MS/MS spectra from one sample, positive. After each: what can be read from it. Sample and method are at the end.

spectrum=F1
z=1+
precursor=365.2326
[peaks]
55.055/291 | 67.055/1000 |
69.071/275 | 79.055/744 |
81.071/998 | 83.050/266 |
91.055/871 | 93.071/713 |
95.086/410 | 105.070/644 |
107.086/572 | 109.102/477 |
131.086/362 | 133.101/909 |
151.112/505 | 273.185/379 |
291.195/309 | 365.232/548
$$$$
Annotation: Composition C21H33O5+; not identified further. Estimated probability 1.00. Energy setting: 27.5.
Peaks:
365.232 = C21H33O5+ (precursor)
151.112 = C10H15O+
133.101 = C10H13+
131.086 = C10H11+
109.102 = C8H13+
107.086 = C8H11+
105.070 = C8H9+
95.086 = C7H11+
93.071 = C7H9+
91.055 = C7H7+
83.050 = C5H7O+
81.071 = C6H9+
79.055 = C6H7+
69.071 = C5H9+
67.055 = C5H7+
55.055 = C4H7+

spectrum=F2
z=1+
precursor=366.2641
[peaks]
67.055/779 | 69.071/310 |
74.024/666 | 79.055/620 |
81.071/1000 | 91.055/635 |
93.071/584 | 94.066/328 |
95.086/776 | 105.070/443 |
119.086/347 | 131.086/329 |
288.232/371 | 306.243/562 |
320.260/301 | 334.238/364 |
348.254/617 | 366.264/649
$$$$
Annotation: Composition C21H36NO4+; not identified further. Estimated probability 1.00. Energy setting: 27.5.
Peaks:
366.264 = C21H36NO4+ (precursor)
348.254 = C21H34NO3+
334.238 = C20H32NO3+
320.260 = C20H34NO2+
306.243 = C19H32NO2+
288.232 = C19H30NO+
131.086 = C10H11+
119.086 = C9H11+
105.070 = C8H9+
95.086 = C7H11+
94.066 = C6H8N+
93.071 = C7H9+
91.055 = C7H7+
81.071 = C6H9+
79.055 = C6H7+
74.024 = C2H4NO2+
69.071 = C5H9+
67.055 = C5H7+

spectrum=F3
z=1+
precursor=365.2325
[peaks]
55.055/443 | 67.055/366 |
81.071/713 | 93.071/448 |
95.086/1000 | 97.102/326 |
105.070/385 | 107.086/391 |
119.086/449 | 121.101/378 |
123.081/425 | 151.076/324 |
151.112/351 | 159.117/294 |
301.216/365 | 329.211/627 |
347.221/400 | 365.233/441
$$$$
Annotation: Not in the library, but it fragments like Isomuronic acid (CC(=O)CCCCCCCCCCCCCC1OC(=O)C(C)=C1C(=O)O) offset by -2.0157 = -H2. Formula C21H32O5, [M+H]+. Treat the relationship as a lead only. Energy setting: 27.5.
Peaks:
365.233 = C21H33O5+ (precursor)
329.211 = C21H29O3+
159.117 = C12H15+
151.076 = C9H11O2+
121.101 = C9H13+
119.086 = C9H11+
107.086 = C8H11+
105.070 = C8H9+
97.102 = C7H13+
95.086 = C7H11+
93.071 = C7H9+
81.071 = C6H9+
67.055 = C5H7+
55.055 = C4H7+

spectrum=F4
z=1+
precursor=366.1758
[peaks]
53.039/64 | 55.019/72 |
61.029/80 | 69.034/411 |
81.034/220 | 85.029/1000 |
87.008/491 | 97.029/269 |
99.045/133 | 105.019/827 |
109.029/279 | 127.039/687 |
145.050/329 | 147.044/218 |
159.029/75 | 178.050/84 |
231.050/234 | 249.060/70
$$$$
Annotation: C15H28NO9+; most likely C15H24O9 as [M+NH4]+. No structure assigned. Estimated probability 0.98. Energy setting: 27.5.
Chance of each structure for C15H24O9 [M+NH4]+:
CCC=CCCOC1OC(COC(=O)CC(=O)O)C(O)C(O)C1O: 43%
something else: 57%
Peaks:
249.060 = C9H13O8+
178.050 = C9H8NO3+
159.029 = C6H7O5+
147.044 = C9H7O2+
145.050 = C6H9O4+
127.039 = C6H7O3+
109.029 = C6H5O2+
105.019 = C3H5O4+
99.045 = C5H7O2+
97.029 = C5H5O2+
87.008 = C3H3O3+
85.029 = C4H5O2+
81.034 = C5H5O+
69.034 = C4H5O+
61.029 = C2H5O2+
55.019 = C3H3O+
53.039 = C4H5+

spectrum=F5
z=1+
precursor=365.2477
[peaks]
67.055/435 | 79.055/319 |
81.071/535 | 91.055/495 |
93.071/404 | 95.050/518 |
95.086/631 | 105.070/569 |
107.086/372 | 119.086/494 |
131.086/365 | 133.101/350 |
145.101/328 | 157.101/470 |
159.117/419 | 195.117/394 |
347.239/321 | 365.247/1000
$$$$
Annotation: Composition C25H33O2+; not identified further. Estimated probability 1.00. Energy setting: 27.5.
Peaks:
365.247 = C25H33O2+ (precursor)
347.239 = C25H31O+
195.117 = C15H15+
159.117 = C12H15+
157.101 = C12H13+
145.101 = C11H13+
133.101 = C10H13+
131.086 = C10H11+
119.086 = C9H11+
107.086 = C8H11+
105.070 = C8H9+
95.086 = C7H11+
95.050 = C6H7O+
93.071 = C7H9+
91.055 = C7H7+
81.071 = C6H9+
79.055 = C6H7+
67.055 = C5H7+

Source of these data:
Study organism: Nephrolepis auriculata
Acquired on: Q Exactive
Study: Reference metabolome of Nephrolepis auriculata, several tissues, redundant spectra removed
